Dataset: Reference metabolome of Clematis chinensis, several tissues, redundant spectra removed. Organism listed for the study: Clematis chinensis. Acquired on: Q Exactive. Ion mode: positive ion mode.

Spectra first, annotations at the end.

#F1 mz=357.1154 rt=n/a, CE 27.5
81.0704:4 <C6H9+>|119.0858:5 <C9H11+>|137.0596:25 <C8H9O2+>|151.0390:7 <C8H7O3+>|163.0365:5 <C7H8NaO3+ (C7H14O6 lost)>|185.0414:6 <C6H10NaO5+ (C8H12O4 lost)>|195.0626:100 <C8H12NaO4+ (C6H10O5 lost)>|357.1122:24 <C14H22NaO9+ (precursor)>
#F2 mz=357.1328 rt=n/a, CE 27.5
69.0342:11 <C4H5O+>|121.0651:8 <C8H9O+>|135.0802:6 <C9H11O+>|162.0312:9|190.0258:20 <C10H6O4+•>|205.0493:100 <C11H9O4+ (C9H12O2 lost)>|205.0863:4 <C12H13O3+ (C8H8O3 lost)>|206.0531:4|219.0639:4|243.0650:40 <C14H11O4+ (C6H10O2 lost)>|297.1109:5|311.1284:4 <C19H19O4+ (CH2O2 lost)>|339.1225:28 <C20H19O5+ (H2O lost)>|357.1290:10
#F3 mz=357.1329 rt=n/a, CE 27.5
121.0285:40 <C7H5O2+>|159.0805:9 <C11H11O+ (C9H10O5 lost)>|161.0594:9 <C10H9O2+ (C10H12O4 lost)>|181.0485:9|195.0803:9 <C14H11O+ (C6H10O5 lost)>|207.0802:8 <C15H11O+ (C5H10O5 lost)>|210.0669:9|211.0752:9 <C14H11O2+ (C6H10O4 lost)>|223.0751:10 <C15H11O2+ (C5H10O4 lost)>|226.0621:10|235.0752:8 <C16H11O2+ (C4H10O4 lost)>|239.0699:23 <C15H11O3+ (C5H10O3 lost)>|247.0964:31 <C14H15O4+ (C6H6O2 lost)>|253.0856:34 <C16H13O3+ (C4H8O3 lost)>|254.0930:10|269.1167:13 <C17H17O3+ (C3H4O3 lost)>|282.0880:9|297.1118:31 <C18H17O4+ (C2H4O2 lost)>|325.1065:100 <C19H17O5+ (CH4O lost)>|326.1119:12|329.1378:13 <C19H21O5+ (CO lost)>|357.1328:54 <C20H21O6+ (precursor)>
#F4 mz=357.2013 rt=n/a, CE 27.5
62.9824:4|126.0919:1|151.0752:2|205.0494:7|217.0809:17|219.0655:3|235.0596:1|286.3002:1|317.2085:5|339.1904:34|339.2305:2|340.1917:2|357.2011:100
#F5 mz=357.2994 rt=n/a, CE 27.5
55.0550:63 <C4H7+>|57.0707:52 <C4H9+>|67.0550:85 <C5H7+>|69.0706:85 <C5H9+>|71.0861:24 <C5H11+>|79.0548:59 <C6H7+>|81.0705:90 <C6H9+>|83.0861:69 <C6H11+>|88.0762:18|93.0703:62 <C7H9+>|95.0859:100 <C7H11+>|97.0652:32 <C6H9O+>|97.1015:42 <C7H13+>|107.0857:50 <C8H11+>|109.1013:40 <C8H13+>|121.1012:90 <C9H13+>|123.1170:18 <C9H15+>|135.1167:62 <C10H15+>|149.1324:34 <C11H17+>|247.2416:67 <C18H31+ (C3H10O4 lost)>|265.2524:71 <C18H33O+ (C3H8O3 lost)>|339.2885:46 <C21H39O3+ (H2O lost)>
#F6 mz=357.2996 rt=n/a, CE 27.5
55.0551:84 <C4H7+>|57.0344:23 <C3H5O+>|57.0707:51 <C4H9+>|67.0551:54 <C5H7+>|69.0707:100 <C5H9+>|71.0862:30 <C5H11+>|79.0549:32 <C6H7+>|81.0706:66 <C6H9+>|83.0862:68 <C6H11+>|88.0762:39|93.0705:32 <C7H9+>|95.0861:64 <C7H11+>|97.0654:24 <C6H9O+>|97.1017:47 <C7H13+>|107.0856:28 <C8H11+>|109.1016:42 <C8H13+>|121.1013:50 <C9H13+>|135.1169:43 <C10H15+>|247.2419:32 <C18H31+ (C3H10O4 lost)>|265.2524:65 <C18H33O+ (C3H8O3 lost)>|339.2893:46 <C21H39O3+ (H2O lost)>|357.2999:68 <C21H41O4+ (precursor)>
#F7 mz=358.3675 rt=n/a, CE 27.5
57.0707:8 <C4H9+>|58.0660:1|70.0658:15|71.0862:3 <C5H11+>|85.1017:1 <C6H13+>|88.0762:17|102.0917:5|106.0865:9|314.3405:1|340.3569:6 <C22H46NO+ (H2O lost)>|358.3673:100 <C22H48NO2+ (precursor)>
#F8 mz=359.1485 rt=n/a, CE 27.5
98.9758:6|116.9862:5|121.0648:5 <C8H9O+>|162.0311:8|190.0258:15 <C10H6O4+•>|205.0493:100 <C11H9O4+ (C9H14O2 lost)>|206.0531:4|247.0965:4 <C14H15O4+ (C6H8O2 lost)>|271.0962:14 <C16H15O4+ (C4H8O2 lost)>|289.1067:7 <C16H17O5+ (C4H6O lost)>|323.1272:5 <C20H19O4+ (2 H2O lost)>|341.1379:66 <C20H21O5+ (H2O lost)>|342.1413:6
#F9 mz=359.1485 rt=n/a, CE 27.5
72.0815:10|181.0495:28 <C9H9O4+ (C11H14O2 lost)>|195.0803:9 <C14H11O+ (C6H12O5 lost)>|221.0961:10 <C16H13O+ (C4H10O5 lost)>|223.0753:12 <C15H11O2+ (C5H12O4 lost)>|238.0983:9|240.0778:9|253.0855:17 <C16H13O3+ (C4H10O3 lost)>|257.0802:12 <C15H13O4+ (C5H10O2 lost)>|265.0855:9 <C17H13O3+ (C3H10O3 lost)>|269.0804:12 <C16H13O4+ (C4H10O2 lost)>|283.0964:15 <C17H15O4+ (C3H8O2 lost)>|298.0835:11 <C17H14O5+•>|300.0989:23 <C17H16O5+•>|313.1064:100 <C18H17O5+ (C2H6O lost)>|313.1432:59 <C19H21O4+ (CH2O2 lost)>|314.1102:9|326.1133:9|327.1210:9|331.1535:20 <C19H23O5+ (CO lost)>|341.1378:56 <C20H21O5+ (H2O lost)>|359.1483:88 <C20H23O6+ (precursor)>
#F10 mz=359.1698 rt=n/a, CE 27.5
69.0342:11 <C4H5O+>|70.0660:4|81.0341:5 <C5H5O+>|81.0705:5 <C6H9+>|85.0290:35 <C4H5O2+>|86.0970:5|91.0546:9 <C7H7+>|93.0704:9 <C7H9+>|97.0288:8 <C5H5O2+>|105.0702:11 <C8H9+>|107.0858:30 <C8H11+>|109.0286:4 <C6H5O2+>|127.0389:7 <C6H7O3+>|133.1012:24 <C10H13+>|135.1168:16 <C10H15+>|137.0595:6 <C8H9O2+>|145.0495:4 <C6H9O4+>|161.0961:10 <C11H13O+ (C6H14O7 lost)>|179.1065:34 <C11H15O2+ (C6H12O6 lost)>|197.1171:100 <C11H17O3+ (C6H10O5 lost)>|198.1213:4|359.1674:9 <C17H27O8+ (precursor)>
#F11 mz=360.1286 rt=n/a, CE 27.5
85.0289:11 <C4H5O2+>|117.0336:5 <C8H5O+>|135.0439:10 <C8H7O2+>|145.0284:9 <C9H5O2+>|163.0388:100 <C9H7O3+ (C6H15NO6 lost)>|181.0493:43 <C9H9O4+ (C6H13NO5 lost)>
#F12 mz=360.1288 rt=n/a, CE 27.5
70.0658:4|86.0969:8|137.0595:5 <C8H9O2+>|149.0233:100 <C8H5O3+>|163.0389:66 <C9H7O3+ (C6H15NO6 lost)>|181.0495:26 <C9H9O4+ (C6H13NO5 lost)>

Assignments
F1 (357.1154): C14H22NaO9+; most likely C14H22O9 as [M+Na]+. No structure assigned.
F2 (357.1328): The ion is C20H21O6+.
F3 (357.1329): The ion is C20H21O6+.
F4 (357.2013): No confident match or formula.
F5 (357.2994): [M+H]+ of MG 18:1, C21H40O4; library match, given at the level the spectrum supports.
F6 (357.2996): [M+H]+ of MG 18:1, C21H40O4; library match, given at the level the spectrum supports.
F7 (358.3675): The ion is C22H48NO2+.
F8 (359.1485): C20H23O6+; most likely C20H22O6 as [M+H]+. No structure assigned.
F9 (359.1485): C20H23O6+; most likely C20H22O6 as [M+H]+. No structure assigned.
Possible structures for C20H22O6 [M+H]+ (probability): COc1cc(-c2cc3cc(CCCO)cc(OC)c3o2)cc(OC)c1O: 0.44; something else: 0.56
F10 (359.1698): C17H27O8+; most likely C17H26O8 as [M+H]+. No structure assigned.
Possible structures for C17H26O8 [M+H]+ (probability): CC1(C)CC(OC2OC(CO)C(O)C(O)C2O)CC2(C)OC(=O)C=C12: 0.38; something else: 0.62
F11 (360.1286): Glucocaffeic acid, O=C(O)C=Cc1ccc(OC2OC(CO)C(O)C(O)C2O)c(O)c1 or a close isomer (C15H18O9, [M+NH4]+).
Possible structures for C15H18O9 [M+NH4]+ (probability): Glucocaffeic acid, O=C(O)C=Cc1ccc(OC2OC(CO)C(O)C(O)C2O)c(O)c1: 0.22; Caffeic acid 3-glucoside, O=C(O)C=Cc1ccc(O)c(OC2OC(CO)C(O)C(O)C2O)c1: 0.21; Caffeic acid hexoside, O=C(C=Cc1ccc(O)c(O)c1)OC1OC(CO)C(O)C(O)C1O: 0.11; something else: 0.46
F12 (360.1288): The ion is C15H22NO9+. Likely class: Organooxygen compounds.
